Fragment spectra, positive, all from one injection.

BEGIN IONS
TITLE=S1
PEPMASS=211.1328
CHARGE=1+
93.0703 12 C7H9+
95.0496 32 C6H7O+
95.0859 9 C7H11+
99.0444 100 C5H7O2+
100.0477 6
107.0858 8 C8H11+
109.0650 28 C7H9O+
123.0806 6
125.0598 6 C7H9O2+
133.1012 13 C10H13+
135.0804 22 C9H11O+
151.1116 13 C10H15O+
153.0909 22 C9H13O2+
158.9963 6
169.1221 30 C10H17O2+
175.1116 7 C12H15O+
193.1222 10 C12H17O2+
211.1323 9 C12H19O3+ (precursor)
END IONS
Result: Ion formula C12H19O3+; adduct and structure open. RT = 2.0 min

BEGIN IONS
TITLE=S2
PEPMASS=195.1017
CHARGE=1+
93.0703 26 C7H9+
95.0496 43 C6H7O+
99.0444 28 C5H7O2+
107.0495 86 C7H7O+
107.0858 30 C8H11+
109.0651 34 C7H9O+
123.0805 21
135.0804 58 C9H11O+
137.0598 29 C8H9O2+
137.0960 38 C9H13O+
149.0961 23 C10H13O+
151.0387 27 C8H7O3+
151.0754 32 C9H11O2+
163.0753 52 C10H11O2+
167.0702 49 C9H11O3+
179.0705 27 C10H11O3+
179.1065 22
195.1018 100 C11H15O3+ (precursor)
END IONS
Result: Ion formula C11H15O3+; adduct and structure open. RT = 2.0 min

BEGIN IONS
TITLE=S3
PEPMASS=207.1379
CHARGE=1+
85.0653 12 C5H9O+
95.0859 100 C7H11+
96.0892 9
105.0701 9 C8H9+
107.0858 20 C8H11+
109.0650 8 C7H9O+
113.0598 8 C6H9O2+
119.0856 19 C9H11+
121.1012 14 C9H13+
123.0805 53
135.1167 9 C10H15+
147.1167 14 C11H15+
149.0959 90 C10H13O+
150.0992 12
161.1323 19 C12H17+
165.1272 15 C11H17O+
189.1271 23 C13H17O+
207.1377 50 C13H19O2+ (precursor)
END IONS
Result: Ion formula C13H19O2+; adduct and structure open. RT = 2.0 min

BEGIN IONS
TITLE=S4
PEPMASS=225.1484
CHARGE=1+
81.0704 13 C6H9+
85.0289 91 C4H5O2+
95.0859 6 C7H11+
99.0444 7 C5H7O2+
107.0858 8 C8H11+
109.0651 6 C7H9O+
109.1015 17 C8H13+
119.0857 6 C9H11+
121.1013 13 C9H13+
123.0807 14
123.1169 100 C9H15+
124.1203 12
125.0598 9 C7H9O2+
147.1168 7 C11H15+
149.0960 18 C10H13O+
167.0701 12 C9H11O3+
189.1273 7 C13H17O+
207.1378 27 C13H19O2+
END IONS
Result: Ion formula C13H21O3+; adduct and structure open. RT = 1.9 min

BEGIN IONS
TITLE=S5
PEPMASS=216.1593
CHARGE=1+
81.0705 22 C6H9+
84.9611 16
86.0606 28 C4H8NO+
87.0446 17 C4H7O2+
93.0714 16
95.0861 16 C7H11+
97.0652 18 C6H9O+
99.0444 17 C5H7O2+
111.0807 100 C7H11O+
127.0755 34 C7H11O2+
139.0753 81 C8H11O2+
155.0700 15
155.1087 29
181.0859 31
183.1015 52
198.1488 74 C11H20NO2+
199.0992 16
216.1596 29 C11H22NO3+ (precursor)
END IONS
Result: Ion formula C11H22NO3+; adduct and structure open. RT = 2.0 min

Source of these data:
Source given for the study: environmental samples
Instrument: Q-Exactive
Preparation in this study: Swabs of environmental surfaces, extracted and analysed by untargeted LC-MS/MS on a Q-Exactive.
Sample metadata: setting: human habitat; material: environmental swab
Title: MS Human Habitat Group 2
Keywords: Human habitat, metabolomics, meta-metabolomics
